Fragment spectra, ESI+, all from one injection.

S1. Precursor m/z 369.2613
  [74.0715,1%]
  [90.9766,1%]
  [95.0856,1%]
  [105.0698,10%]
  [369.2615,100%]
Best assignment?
C19H38NaO5+; most likely C19H38O5 as [M+Na]+. No structure assigned. Another ion of the same compound would help confirm this. Retention 5.0 min.
Assigned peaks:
m/z 95.0856 C7H11+
m/z 105.0698 C8H9+
m/z 369.2615 C19H38NaO5+ (precursor)

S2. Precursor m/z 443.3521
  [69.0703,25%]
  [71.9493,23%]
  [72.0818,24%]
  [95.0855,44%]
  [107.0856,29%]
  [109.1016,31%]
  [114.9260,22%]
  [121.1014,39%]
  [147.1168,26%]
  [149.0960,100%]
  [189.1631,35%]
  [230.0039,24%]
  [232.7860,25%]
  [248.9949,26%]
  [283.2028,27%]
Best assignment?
The ion is C29H47O3+. Retention 5.2 min.
Assigned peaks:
m/z 69.0703 C5H9+
m/z 95.0855 C7H11+
m/z 107.0856 C8H11+
m/z 109.1016 C8H13+
m/z 121.1014 C9H13+
m/z 147.1168 C11H15+
m/z 149.0960 C10H13O+
m/z 189.1631 C14H21+

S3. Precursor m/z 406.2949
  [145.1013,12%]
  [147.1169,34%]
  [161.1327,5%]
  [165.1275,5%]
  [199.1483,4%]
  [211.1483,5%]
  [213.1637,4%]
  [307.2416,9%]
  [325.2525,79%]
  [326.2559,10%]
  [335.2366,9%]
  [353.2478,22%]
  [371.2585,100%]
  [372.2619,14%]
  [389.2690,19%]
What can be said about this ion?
The ion is C24H40NO4+. Class: Steroids and steroid derivatives. Retention 5.5 min.
Assigned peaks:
m/z 145.1013 C11H13+
m/z 147.1169 C11H15+
m/z 161.1327 C12H17+
m/z 165.1275 C11H17O+
m/z 199.1483 C15H19+
m/z 211.1483 C16H19+
m/z 213.1637 C16H21+
m/z 307.2416 C23H31+ (CH9NO4 lost)
m/z 325.2525 C23H33O+ (CH7NO3 lost)
m/z 335.2366 C24H31O+ (H9NO3 lost)
m/z 353.2478 C24H33O2+ (2 H2O + NH3 lost)
m/z 371.2585 C24H35O3+ (H2O + NH3 lost)
m/z 389.2690 C24H37O4+ (NH3 lost)

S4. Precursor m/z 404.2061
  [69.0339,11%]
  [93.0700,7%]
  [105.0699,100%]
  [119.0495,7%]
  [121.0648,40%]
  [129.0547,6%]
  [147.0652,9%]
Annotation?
C22H30NO6+; most likely C22H26O6 as [M+NH4]+. No structure assigned. Retention 5.0 min.
Structure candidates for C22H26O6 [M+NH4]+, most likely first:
0.47 Cc1ccc(C2OC3COC(c4ccc(C)cc4)OC3C(C(O)CO)O2)cc1
0.09 Cc1ccc(C2OCC(C(O)C(O)C3COC(c4ccc(C)cc4)O3)O2)cc1
0.04 Cc1ccccc1C1OC2COC(c3ccccc3C)OC2C(C(O)CO)O1
0.03 Cc1ccc(C2OCC(C3OC(c4ccc(C)cc4)OC3C(O)CO)O2)cc1
0.37 something else
Assigned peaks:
m/z 69.0339 C4H5O+
m/z 93.0700 C7H9+
m/z 105.0699 C8H9+
m/z 119.0495 C8H7O+
m/z 121.0648 C8H9O+
m/z 129.0547 C6H9O3+
m/z 147.0652 C6H11O4+

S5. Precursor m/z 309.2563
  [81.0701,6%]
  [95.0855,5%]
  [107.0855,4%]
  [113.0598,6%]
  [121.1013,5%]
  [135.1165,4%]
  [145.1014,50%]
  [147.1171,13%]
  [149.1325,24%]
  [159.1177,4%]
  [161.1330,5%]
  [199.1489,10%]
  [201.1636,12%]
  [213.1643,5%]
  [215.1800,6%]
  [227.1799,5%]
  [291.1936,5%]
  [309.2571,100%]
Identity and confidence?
The ion is C23H33+. May be an in-source fragment. Retention 5.4 min.
Assigned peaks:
m/z 81.0701 C6H9+
m/z 95.0855 C7H11+
m/z 107.0855 C8H11+
m/z 121.1013 C9H13+
m/z 135.1165 C10H15+
m/z 145.1014 C11H13+
m/z 147.1171 C11H15+
m/z 149.1325 C11H17+
m/z 159.1177 C12H15+
m/z 161.1330 C12H17+
m/z 199.1489 C15H19+
m/z 201.1636 C15H21+
m/z 213.1643 C16H21+ (C7H12 lost)
m/z 215.1800 C16H23+ (C7H10 lost)
m/z 227.1799 C17H23+ (C6H10 lost)
m/z 309.2571 C23H33+ (precursor)

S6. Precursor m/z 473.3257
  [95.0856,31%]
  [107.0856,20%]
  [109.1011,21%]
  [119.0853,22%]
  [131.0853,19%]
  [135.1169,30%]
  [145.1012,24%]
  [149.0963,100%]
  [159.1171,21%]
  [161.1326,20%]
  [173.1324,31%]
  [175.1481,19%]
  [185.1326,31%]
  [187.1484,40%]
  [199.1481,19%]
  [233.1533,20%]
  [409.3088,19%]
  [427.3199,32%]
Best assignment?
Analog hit: a known compound | C=C(C)C1CCC2(C(=O)O)CCC3(C)C(CCC4C5(C)CCC(=O)C(C)(C)C5C(O)CC43C)C12 | [M+H]+ | delta +1.9793 | +O -CH2. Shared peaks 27, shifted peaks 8. Formula C29H44O5, [M+H]+. Treat the relationship as a lead only. Retention 4.9 min.
Assigned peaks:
m/z 95.0856 C7H11+
m/z 107.0856 C8H11+
m/z 109.1011 C8H13+
m/z 119.0853 C9H11+
m/z 131.0853 C10H11+
m/z 135.1169 C10H15+
m/z 145.1012 C11H13+
m/z 149.0963 C10H13O+
m/z 159.1171 C12H15+
m/z 161.1326 C12H17+
m/z 173.1324 C13H17+
m/z 175.1481 C13H19+
m/z 185.1326 C14H17+
m/z 187.1484 C14H19+
m/z 199.1481 C15H19+
m/z 233.1533 C15H21O2+
m/z 409.3088 C28H41O2+ (CH2O2 + H2O lost)

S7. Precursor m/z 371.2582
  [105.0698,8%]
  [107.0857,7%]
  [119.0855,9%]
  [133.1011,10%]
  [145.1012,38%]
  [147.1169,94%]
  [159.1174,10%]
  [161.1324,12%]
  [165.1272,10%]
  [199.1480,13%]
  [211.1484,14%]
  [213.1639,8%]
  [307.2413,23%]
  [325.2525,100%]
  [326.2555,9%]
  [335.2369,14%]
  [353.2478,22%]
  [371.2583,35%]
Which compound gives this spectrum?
The ion is C24H35O3+. Class: Steroids and steroid derivatives. Retention 5.5 min.
Assigned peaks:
m/z 105.0698 C8H9+
m/z 107.0857 C8H11+
m/z 119.0855 C9H11+
m/z 133.1011 C10H13+
m/z 145.1012 C11H13+
m/z 147.1169 C11H15+
m/z 159.1174 C12H15+
m/z 161.1324 C12H17+
m/z 165.1272 C11H17O+
m/z 199.1480 C15H19+
m/z 211.1484 C16H19+
m/z 213.1639 C16H21+
m/z 307.2413 C23H31+ (CH2O2 + H2O lost)
m/z 325.2525 C23H33O+ (CH2O2 lost)
m/z 335.2369 C24H31O+ (2 H2O lost)
m/z 353.2478 C24H33O2+ (H2O lost)
m/z 371.2583 C24H35O3+ (precursor)

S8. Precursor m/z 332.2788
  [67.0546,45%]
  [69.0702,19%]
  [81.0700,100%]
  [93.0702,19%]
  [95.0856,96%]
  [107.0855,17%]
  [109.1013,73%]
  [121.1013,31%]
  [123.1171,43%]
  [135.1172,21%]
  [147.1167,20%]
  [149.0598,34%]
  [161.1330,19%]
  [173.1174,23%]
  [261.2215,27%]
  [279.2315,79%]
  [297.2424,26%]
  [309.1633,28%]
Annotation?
C18H38NO4+; most likely C18H34O4 as [M+NH4]+. No structure assigned. Retention 5.3 min.
Assigned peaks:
m/z 67.0546 C5H7+
m/z 69.0702 C5H9+
m/z 81.0700 C6H9+
m/z 93.0702 C7H9+
m/z 95.0856 C7H11+
m/z 107.0855 C8H11+
m/z 109.1013 C8H13+
m/z 121.1013 C9H13+
m/z 123.1171 C9H15+
m/z 135.1172 C10H15+
m/z 147.1167 C11H15+
m/z 161.1330 C12H17+
m/z 173.1174 C9H17O3+
m/z 261.2215 C18H29O+ (H9NO3 lost)
m/z 279.2315 C18H31O2+ (2 H2O + NH3 lost)
m/z 297.2424 C18H33O3+ (H2O + NH3 lost)

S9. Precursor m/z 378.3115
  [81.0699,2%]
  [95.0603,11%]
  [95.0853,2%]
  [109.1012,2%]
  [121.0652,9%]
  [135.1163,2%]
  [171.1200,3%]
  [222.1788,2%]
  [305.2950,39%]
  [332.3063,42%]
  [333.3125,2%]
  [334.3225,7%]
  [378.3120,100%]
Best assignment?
C22H40N3O2+; most likely C22H39N3O2 as [M+H]+. No structure assigned. Retention 5.3 min.
Structure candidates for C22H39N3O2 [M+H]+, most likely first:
0.19 CCCCCCCCCCCCCCCC1NC(C(=O)O)Cc2[nH]cnc21 (in silico)
0.81 something else
Assigned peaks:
m/z 81.0699 C6H9+
m/z 95.0603 C5H7N2+
m/z 95.0853 C7H11+
m/z 109.1012 C8H13+
m/z 121.0652 C8H9O+
m/z 135.1163 C10H15+
m/z 305.2950 C20H37N2+ (C2H3NO2 lost)
m/z 332.3063 C21H38N3+ (CH2O2 lost)
m/z 334.3225 C21H40N3+ (CO2 lost)
m/z 378.3120 C22H40N3O2+ (precursor)

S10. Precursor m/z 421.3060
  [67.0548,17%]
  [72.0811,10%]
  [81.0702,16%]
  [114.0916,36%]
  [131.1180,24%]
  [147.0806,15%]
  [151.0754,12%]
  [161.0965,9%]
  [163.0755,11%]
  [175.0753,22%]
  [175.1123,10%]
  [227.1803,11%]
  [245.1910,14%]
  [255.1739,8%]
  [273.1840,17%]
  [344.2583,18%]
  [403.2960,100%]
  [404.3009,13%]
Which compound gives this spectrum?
C24H41N2O4+; most likely C24H40N2O4 as [M+H]+. No structure assigned. Retention 5.2 min.
Assigned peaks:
m/z 67.0548 C5H7+
m/z 72.0811 C4H10N+
m/z 81.0702 C6H9+
m/z 114.0916 C6H12NO+
m/z 131.1180 C6H15N2O+
m/z 147.0806 C10H11O+
m/z 151.0754 C9H11O2+
m/z 161.0965 C11H13O+
m/z 163.0755 C10H11O2+
m/z 175.0753 C11H11O2+
m/z 175.1123 C12H15O+
m/z 227.1803 C17H23+
m/z 245.1910 C17H25O+
m/z 273.1840 C18H25O2+
m/z 344.2583 C22H34NO2+ (C2H7NO2 lost)
m/z 403.2960 C24H39N2O3+ (H2O lost)

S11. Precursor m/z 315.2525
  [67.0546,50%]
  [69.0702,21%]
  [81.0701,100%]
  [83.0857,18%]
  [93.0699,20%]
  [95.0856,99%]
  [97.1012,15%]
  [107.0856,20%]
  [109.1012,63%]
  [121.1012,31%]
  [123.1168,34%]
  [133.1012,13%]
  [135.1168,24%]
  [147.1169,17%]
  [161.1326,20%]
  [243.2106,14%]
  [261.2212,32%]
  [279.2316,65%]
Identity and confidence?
C18H35O4+; most likely C18H34O4 as [M+H]+. No structure assigned. Retention 5.3 min.
Structure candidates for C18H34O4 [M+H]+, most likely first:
0.10 18-hydroxy-(9,10)-epoxy-octadecanoate, O=C(O)CCCCCCCC1OC1CCCCCCCCO
0.90 something else
Assigned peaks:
m/z 67.0546 C5H7+
m/z 69.0702 C5H9+
m/z 81.0701 C6H9+
m/z 83.0857 C6H11+
m/z 93.0699 C7H9+
m/z 95.0856 C7H11+
m/z 97.1012 C7H13+
m/z 107.0856 C8H11+
m/z 109.1012 C8H13+
m/z 121.1012 C9H13+
m/z 123.1168 C9H15+
m/z 133.1012 C10H13+
m/z 135.1168 C10H15+
m/z 147.1169 C11H15+
m/z 161.1326 C12H17+
m/z 243.2106 C18H27+ (H8O4 lost)
m/z 261.2212 C18H29O+ (3 H2O lost)
m/z 279.2316 C18H31O2+ (2 H2O lost)

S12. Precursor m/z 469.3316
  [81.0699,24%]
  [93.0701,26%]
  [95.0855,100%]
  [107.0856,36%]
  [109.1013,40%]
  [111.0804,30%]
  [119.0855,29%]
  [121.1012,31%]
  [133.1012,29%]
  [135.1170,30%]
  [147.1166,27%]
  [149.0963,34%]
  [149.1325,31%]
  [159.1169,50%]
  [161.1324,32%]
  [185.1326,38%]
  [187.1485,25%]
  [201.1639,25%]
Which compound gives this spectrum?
The ion is C30H45O4+. Class: Prenol lipids. Retention 5.3 min.
Assigned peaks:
m/z 81.0699 C6H9+
m/z 93.0701 C7H9+
m/z 95.0855 C7H11+
m/z 107.0856 C8H11+
m/z 109.1013 C8H13+
m/z 111.0804 C7H11O+
m/z 119.0855 C9H11+
m/z 121.1012 C9H13+
m/z 133.1012 C10H13+
m/z 135.1170 C10H15+
m/z 147.1166 C11H15+
m/z 149.0963 C10H13O+
m/z 149.1325 C11H17+
m/z 159.1169 C12H15+
m/z 161.1324 C12H17+
m/z 185.1326 C14H17+
m/z 187.1485 C14H19+
m/z 201.1639 C15H21+

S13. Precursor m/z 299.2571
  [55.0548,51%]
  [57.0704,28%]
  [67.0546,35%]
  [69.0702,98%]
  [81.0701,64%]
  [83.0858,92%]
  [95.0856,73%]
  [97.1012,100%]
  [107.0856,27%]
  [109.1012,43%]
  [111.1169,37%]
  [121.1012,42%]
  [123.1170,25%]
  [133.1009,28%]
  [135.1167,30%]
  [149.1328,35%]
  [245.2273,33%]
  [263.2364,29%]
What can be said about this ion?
The ion is C18H35O3+. Retention 5.1 min.
Assigned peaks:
m/z 55.0548 C4H7+
m/z 57.0704 C4H9+
m/z 67.0546 C5H7+
m/z 69.0702 C5H9+
m/z 81.0701 C6H9+
m/z 83.0858 C6H11+
m/z 95.0856 C7H11+
m/z 97.1012 C7H13+
m/z 107.0856 C8H11+
m/z 109.1012 C8H13+
m/z 111.1169 C8H15+
m/z 121.1012 C9H13+
m/z 123.1170 C9H15+
m/z 133.1009 C10H13+
m/z 135.1167 C10H15+
m/z 149.1328 C11H17+
m/z 245.2273 C18H29+ (3 H2O lost)
m/z 263.2364 C18H31O+ (2 H2O lost)

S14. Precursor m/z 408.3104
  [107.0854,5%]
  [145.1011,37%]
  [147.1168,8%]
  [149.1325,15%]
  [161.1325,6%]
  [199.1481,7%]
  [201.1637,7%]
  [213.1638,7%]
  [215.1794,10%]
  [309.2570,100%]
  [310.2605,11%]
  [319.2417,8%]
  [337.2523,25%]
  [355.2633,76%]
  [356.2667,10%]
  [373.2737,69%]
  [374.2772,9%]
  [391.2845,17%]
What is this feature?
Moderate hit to 12-Ketolithocholic acid, CC(CCC(=O)O)C1CCC2C3CCC4CC(O)CCC4(C)C3CC(=O)C12C; C24H38O4 as [M+NH4]+. The formula is firmer than the structure. Retention 5.4 min.
Assigned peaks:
m/z 107.0854 C8H11+
m/z 145.1011 C11H13+
m/z 147.1168 C11H15+
m/z 149.1325 C11H17+
m/z 161.1325 C12H17+
m/z 199.1481 C15H19+
m/z 201.1637 C15H21+
m/z 213.1638 C16H21+
m/z 215.1794 C16H23+
m/z 309.2570 C23H33+ (CH9NO4 lost)
m/z 337.2523 C24H33O+ (H9NO3 lost)
m/z 355.2633 C24H35O2+ (2 H2O + NH3 lost)
m/z 373.2737 C24H37O3+ (H2O + NH3 lost)
m/z 391.2845 C24H39O4+ (NH3 lost)

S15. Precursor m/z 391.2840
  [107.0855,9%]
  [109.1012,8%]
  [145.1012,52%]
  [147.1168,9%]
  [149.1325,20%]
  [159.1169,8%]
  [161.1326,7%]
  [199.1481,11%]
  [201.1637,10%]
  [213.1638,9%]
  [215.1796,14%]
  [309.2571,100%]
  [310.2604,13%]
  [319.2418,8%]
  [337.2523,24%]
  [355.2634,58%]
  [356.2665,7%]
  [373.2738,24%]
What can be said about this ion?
C24H38O4, seen as [M+H]+. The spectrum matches 12-Ketolithocholic acid, CC(CCC(=O)O)C1CCC2C3CCC4CC(O)CCC4(C)C3CC(=O)C12C (MSI level 2). May be an in-source fragment of S14. Retention 5.4 min.
Assigned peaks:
m/z 107.0855 C8H11+
m/z 109.1012 C8H13+
m/z 145.1012 C11H13+
m/z 147.1168 C11H15+
m/z 149.1325 C11H17+
m/z 159.1169 C12H15+
m/z 161.1326 C12H17+
m/z 199.1481 C15H19+
m/z 201.1637 C15H21+
m/z 213.1638 C16H21+
m/z 215.1796 C16H23+
m/z 309.2571 C23H33+ (CH6O4 lost)
m/z 319.2418 C24H31+ (H8O4 lost)
m/z 337.2523 C24H33O+ (3 H2O lost)
m/z 355.2634 C24H35O2+ (2 H2O lost)
m/z 373.2738 C24H37O3+ (H2O lost)

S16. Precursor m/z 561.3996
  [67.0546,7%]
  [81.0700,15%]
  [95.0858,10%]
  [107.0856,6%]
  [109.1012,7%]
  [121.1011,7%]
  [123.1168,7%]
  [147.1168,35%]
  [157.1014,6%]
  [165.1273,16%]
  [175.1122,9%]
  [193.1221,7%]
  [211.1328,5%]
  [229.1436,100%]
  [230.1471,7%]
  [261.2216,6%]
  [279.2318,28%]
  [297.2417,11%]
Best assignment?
The ion is C30H57O9+. Retention 5.4 min.
Assigned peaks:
m/z 67.0546 C5H7+
m/z 81.0700 C6H9+
m/z 95.0858 C7H11+
m/z 107.0856 C8H11+
m/z 109.1012 C8H13+
m/z 121.1011 C9H13+
m/z 123.1168 C9H15+
m/z 147.1168 C11H15+
m/z 157.1014 C12H13+
m/z 165.1273 C11H17O+
m/z 175.1122 C12H15O+
m/z 193.1221 C12H17O2+
m/z 211.1328 C12H19O3+
m/z 229.1436 C12H21O4+
m/z 261.2216 C18H29O+
m/z 279.2318 C18H31O2+
m/z 297.2417 C18H33O3+

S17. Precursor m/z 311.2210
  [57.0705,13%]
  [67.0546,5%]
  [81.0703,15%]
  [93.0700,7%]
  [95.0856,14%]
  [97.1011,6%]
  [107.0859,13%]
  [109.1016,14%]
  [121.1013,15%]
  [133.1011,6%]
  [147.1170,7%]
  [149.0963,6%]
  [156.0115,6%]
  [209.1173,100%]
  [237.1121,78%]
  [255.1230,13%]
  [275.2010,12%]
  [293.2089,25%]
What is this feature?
The ion is C18H31O4+. Retention 5.2 min.
Assigned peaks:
m/z 57.0705 C4H9+
m/z 67.0546 C5H7+
m/z 81.0703 C6H9+
m/z 93.0700 C7H9+
m/z 95.0856 C7H11+
m/z 97.1011 C7H13+
m/z 107.0859 C8H11+
m/z 109.1016 C8H13+
m/z 121.1013 C9H13+
m/z 133.1011 C10H13+
m/z 147.1170 C11H15+
m/z 149.0963 C10H13O+
m/z 209.1173 C12H17O3+
m/z 275.2010 C18H27O2+ (2 H2O lost)

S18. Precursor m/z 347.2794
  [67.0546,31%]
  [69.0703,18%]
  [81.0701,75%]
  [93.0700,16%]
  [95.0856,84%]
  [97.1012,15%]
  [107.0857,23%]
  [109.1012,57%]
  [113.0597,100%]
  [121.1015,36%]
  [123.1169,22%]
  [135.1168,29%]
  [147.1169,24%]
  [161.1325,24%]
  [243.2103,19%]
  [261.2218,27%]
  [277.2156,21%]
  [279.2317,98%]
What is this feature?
C19H39O5+; most likely C19H38O5 as [M+H]+. No structure assigned. Retention 5.0 min.
Structure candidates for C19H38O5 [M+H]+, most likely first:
0.04 methyl 9,10,18-trihydroxyoctadecanoate, COC(=O)CCCCCCCC(O)C(O)CCCCCCCCO
0.04 9,18-dihydroxy-10-methoxyoctadecanoic acid, COC(CCCCCCCCO)C(O)CCCCCCCC(=O)O
0.04 10,18-dihydroxy-9-methoxyoctadecanoic acid, COC(CCCCCCCC(=O)O)C(O)CCCCCCCCO
0.88 something else
Assigned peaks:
m/z 67.0546 C5H7+
m/z 69.0703 C5H9+
m/z 81.0701 C6H9+
m/z 93.0700 C7H9+
m/z 95.0856 C7H11+
m/z 97.1012 C7H13+
m/z 107.0857 C8H11+
m/z 109.1012 C8H13+
m/z 113.0597 C6H9O2+
m/z 121.1015 C9H13+
m/z 123.1169 C9H15+
m/z 135.1168 C10H15+
m/z 147.1169 C11H15+
m/z 161.1325 C12H17+
m/z 243.2103 C18H27+
m/z 261.2218 C18H29O+ (CH10O4 lost)
m/z 277.2156 C18H29O2+ (CH10O3 lost)
m/z 279.2317 C18H31O2+ (CH8O3 lost)

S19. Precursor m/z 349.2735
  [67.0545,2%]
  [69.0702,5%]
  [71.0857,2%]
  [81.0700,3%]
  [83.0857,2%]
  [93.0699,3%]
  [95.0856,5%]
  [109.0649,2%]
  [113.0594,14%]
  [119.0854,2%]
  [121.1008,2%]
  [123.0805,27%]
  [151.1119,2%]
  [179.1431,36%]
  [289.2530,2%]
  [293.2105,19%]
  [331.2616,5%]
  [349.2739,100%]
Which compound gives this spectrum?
The ion is C22H37O3+. Retention 5.3 min.
Assigned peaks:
m/z 67.0545 C5H7+
m/z 69.0702 C5H9+
m/z 71.0857 C5H11+
m/z 81.0700 C6H9+
m/z 83.0857 C6H11+
m/z 93.0699 C7H9+
m/z 95.0856 C7H11+
m/z 109.0649 C7H9O+
m/z 113.0594 C6H9O2+
m/z 119.0854 C9H11+
m/z 121.1008 C9H13+
m/z 123.0805 C8H11O+
m/z 151.1119 C10H15O+
m/z 179.1431 C12H19O+
m/z 289.2530 C20H33O+ (C2H4O2 lost)
m/z 293.2105 C18H29O3+ (C4H8 lost)
m/z 349.2739 C22H37O3+ (precursor)

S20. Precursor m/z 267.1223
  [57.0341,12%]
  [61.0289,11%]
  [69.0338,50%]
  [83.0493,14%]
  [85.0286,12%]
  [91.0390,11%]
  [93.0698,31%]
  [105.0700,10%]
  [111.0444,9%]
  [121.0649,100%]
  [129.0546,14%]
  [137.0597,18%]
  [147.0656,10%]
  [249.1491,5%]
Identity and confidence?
The ion is C14H19O5+. Retention 5.1 min.
Structure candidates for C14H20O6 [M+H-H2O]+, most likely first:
0.06 Cc1ccc(C2OC(CO)C(O)C(C(O)CO)O2)cc1
0.06 Cc1ccc(C2OCC(O)C(C(O)C(O)CO)O2)cc1
0.88 something else
Assigned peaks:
m/z 57.0341 C3H5O+
m/z 61.0289 C2H5O2+
m/z 69.0338 C4H5O+
m/z 83.0493 C5H7O+
m/z 85.0286 C4H5O2+
m/z 91.0390 C3H7O3+
m/z 93.0698 C7H9+
m/z 105.0700 C8H9+
m/z 111.0444 C6H7O2+
m/z 121.0649 C8H9O+
m/z 129.0546 C6H9O3+
m/z 137.0597 C8H9O2+
m/z 147.0656 C6H11O4+

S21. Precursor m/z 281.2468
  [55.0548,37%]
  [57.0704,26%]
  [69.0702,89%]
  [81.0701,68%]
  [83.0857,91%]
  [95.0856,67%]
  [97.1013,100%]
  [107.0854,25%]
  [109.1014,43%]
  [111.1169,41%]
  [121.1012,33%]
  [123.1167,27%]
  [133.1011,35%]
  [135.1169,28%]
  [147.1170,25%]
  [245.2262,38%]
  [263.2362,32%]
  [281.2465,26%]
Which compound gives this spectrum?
The ion is C18H33O2+. Retention 5.1 min.
Assigned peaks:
m/z 55.0548 C4H7+
m/z 57.0704 C4H9+
m/z 69.0702 C5H9+
m/z 81.0701 C6H9+
m/z 83.0857 C6H11+
m/z 95.0856 C7H11+
m/z 97.1013 C7H13+
m/z 107.0854 C8H11+
m/z 109.1014 C8H13+
m/z 111.1169 C8H15+
m/z 121.1012 C9H13+
m/z 123.1167 C9H15+
m/z 133.1011 C10H13+
m/z 135.1169 C10H15+
m/z 147.1170 C11H15+
m/z 245.2262 C18H29+ (2 H2O lost)
m/z 263.2362 C18H31O+ (H2O lost)
m/z 281.2465 C18H33O2+ (precursor)

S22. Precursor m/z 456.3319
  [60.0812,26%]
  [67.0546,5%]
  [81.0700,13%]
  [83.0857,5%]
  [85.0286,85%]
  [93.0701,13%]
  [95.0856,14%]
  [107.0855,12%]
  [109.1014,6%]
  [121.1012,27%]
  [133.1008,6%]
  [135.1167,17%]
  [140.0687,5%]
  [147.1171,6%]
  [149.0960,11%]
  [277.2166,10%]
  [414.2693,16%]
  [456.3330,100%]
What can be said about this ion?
[M+H]+ of CAR 18:2;O2, C25H45NO6 (rule-based lipid annotation). Retention 5.2 min.
Assigned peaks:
m/z 60.0812 C3H10N+
m/z 67.0546 C5H7+
m/z 81.0700 C6H9+
m/z 83.0857 C6H11+
m/z 85.0286 C4H5O2+
m/z 93.0701 C7H9+
m/z 95.0856 C7H11+
m/z 107.0855 C8H11+
m/z 109.1014 C8H13+
m/z 121.1012 C9H13+
m/z 133.1008 C10H13+
m/z 135.1167 C10H15+
m/z 147.1171 C11H15+
m/z 149.0960 C10H13O+
m/z 277.2166 C18H29O2+
m/z 456.3330 C25H46NO6+ (precursor)

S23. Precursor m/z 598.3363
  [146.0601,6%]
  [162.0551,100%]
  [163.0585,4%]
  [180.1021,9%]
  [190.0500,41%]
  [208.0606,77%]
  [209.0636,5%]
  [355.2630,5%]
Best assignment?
Unassigned. Retention 5.2 min.

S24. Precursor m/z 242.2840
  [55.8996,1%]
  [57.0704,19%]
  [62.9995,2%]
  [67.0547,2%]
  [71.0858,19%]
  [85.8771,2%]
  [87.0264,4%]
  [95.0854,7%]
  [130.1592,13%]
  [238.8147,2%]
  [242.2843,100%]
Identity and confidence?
The ion is C16H36N+. Retention 5.3 min.
Assigned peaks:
m/z 57.0704 C4H9+
m/z 71.0858 C5H11+
m/z 130.1592 C8H20N+
m/z 242.2843 C16H36N+ (precursor)

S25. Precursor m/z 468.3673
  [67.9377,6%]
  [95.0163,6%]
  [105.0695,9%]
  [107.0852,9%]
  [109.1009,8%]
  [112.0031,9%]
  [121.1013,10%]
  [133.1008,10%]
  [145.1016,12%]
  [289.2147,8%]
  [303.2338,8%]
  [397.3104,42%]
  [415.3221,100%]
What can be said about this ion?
C27H46O5, [M+NH4]+: trihydroxycholestanoic acid or an isomer (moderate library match). CC(CCCC(C)C1CCC2C3C(O)CC4CC(O)CCC4(C)C3CC(O)C12C)C(=O)O Ambiguous: CCC1C(O)C2C(CC(O)C3(C)C(C(C)CC(C)C(=O)O)CCC23)C2(C)CCC(O)CC12 fits too. Retention 5.3 min.
Assigned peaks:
m/z 105.0695 C8H9+
m/z 107.0852 C8H11+
m/z 109.1009 C8H13+
m/z 121.1013 C9H13+
m/z 133.1008 C10H13+
m/z 145.1016 C11H13+
m/z 397.3104 C27H41O2+ (H9NO3 lost)
m/z 415.3221 C27H43O3+ (2 H2O + NH3 lost)

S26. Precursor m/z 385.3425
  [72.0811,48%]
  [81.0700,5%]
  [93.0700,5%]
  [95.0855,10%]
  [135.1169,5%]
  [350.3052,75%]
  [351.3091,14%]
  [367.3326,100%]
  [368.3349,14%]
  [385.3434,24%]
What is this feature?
C22H45N2O3+; most likely C22H44N2O3 as [M+H]+. No structure assigned. Retention 4.9 min.
Assigned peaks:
m/z 72.0811 C4H10N+
m/z 81.0700 C6H9+
m/z 93.0700 C7H9+
m/z 95.0855 C7H11+
m/z 135.1169 C10H15+
m/z 350.3052 C22H40NO2+ (H2O + NH3 lost)
m/z 367.3326 C22H43N2O2+ (H2O lost)
m/z 385.3434 C22H45N2O3+ (precursor)

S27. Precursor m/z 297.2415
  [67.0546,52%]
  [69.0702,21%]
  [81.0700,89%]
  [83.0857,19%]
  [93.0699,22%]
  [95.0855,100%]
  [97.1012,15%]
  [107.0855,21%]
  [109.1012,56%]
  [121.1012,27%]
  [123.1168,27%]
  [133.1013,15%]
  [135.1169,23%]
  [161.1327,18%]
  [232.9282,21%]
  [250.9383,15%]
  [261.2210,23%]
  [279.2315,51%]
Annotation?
The ion is C18H33O3+. Retention 5.3 min.
Assigned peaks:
m/z 67.0546 C5H7+
m/z 69.0702 C5H9+
m/z 81.0700 C6H9+
m/z 83.0857 C6H11+
m/z 93.0699 C7H9+
m/z 95.0855 C7H11+
m/z 97.1012 C7H13+
m/z 107.0855 C8H11+
m/z 109.1012 C8H13+
m/z 121.1012 C9H13+
m/z 123.1168 C9H15+
m/z 133.1013 C10H13+
m/z 135.1169 C10H15+
m/z 161.1327 C12H17+
m/z 261.2210 C18H29O+ (2 H2O lost)
m/z 279.2315 C18H31O2+ (H2O lost)

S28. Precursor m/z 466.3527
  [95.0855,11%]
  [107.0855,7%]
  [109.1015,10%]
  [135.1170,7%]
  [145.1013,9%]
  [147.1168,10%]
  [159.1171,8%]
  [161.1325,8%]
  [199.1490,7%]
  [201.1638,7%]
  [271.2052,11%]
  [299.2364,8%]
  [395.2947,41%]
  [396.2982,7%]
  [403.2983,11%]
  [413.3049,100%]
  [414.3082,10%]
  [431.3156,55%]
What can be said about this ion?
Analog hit: ChenoDeoxyCholic acid | CC(CCC(=O)O)C1CCC2C3C(O)CC4CC(O)CCC4(C)C3CCC12C | [M+NH4]+ | delta +56.0262 | +C3H4O. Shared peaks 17, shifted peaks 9. That gives C27H44O5 ([M+NH4]+). The formula is firmer than the structure. Retention 5.3 min.
Assigned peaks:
m/z 95.0855 C7H11+
m/z 107.0855 C8H11+
m/z 109.1015 C8H13+
m/z 135.1170 C10H15+
m/z 145.1013 C11H13+
m/z 147.1168 C11H15+
m/z 159.1171 C12H15+
m/z 161.1325 C12H17+
m/z 201.1638 C15H21+
m/z 395.2947 C27H39O2+ (H9NO3 lost)
m/z 413.3049 C27H41O3+ (2 H2O + NH3 lost)
m/z 431.3156 C27H43O4+ (H2O + NH3 lost)

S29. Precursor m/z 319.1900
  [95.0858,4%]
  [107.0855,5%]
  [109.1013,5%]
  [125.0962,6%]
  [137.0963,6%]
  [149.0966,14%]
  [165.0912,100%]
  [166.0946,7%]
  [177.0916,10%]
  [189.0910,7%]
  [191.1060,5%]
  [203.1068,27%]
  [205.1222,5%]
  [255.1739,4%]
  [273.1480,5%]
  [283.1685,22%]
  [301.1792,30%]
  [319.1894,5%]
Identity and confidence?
The ion is C19H27O4+. Retention 4.9 min.
Assigned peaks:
m/z 95.0858 C7H11+
m/z 107.0855 C8H11+
m/z 109.1013 C8H13+
m/z 125.0962 C8H13O+
m/z 137.0963 C9H13O+
m/z 149.0966 C10H13O+
m/z 165.0912 C10H13O2+
m/z 177.0916 C11H13O2+
m/z 189.0910 C12H13O2+
m/z 191.1060 C12H15O2+
m/z 203.1068 C13H15O2+
m/z 205.1222 C13H17O2+
m/z 255.1739 C18H23O+ (CH2O2 + H2O lost)
m/z 273.1480 C17H21O3+ (C2H6O lost)
m/z 283.1685 C19H23O2+ (2 H2O lost)
m/z 301.1792 C19H25O3+ (H2O lost)
m/z 319.1894 C19H27O4+ (precursor)
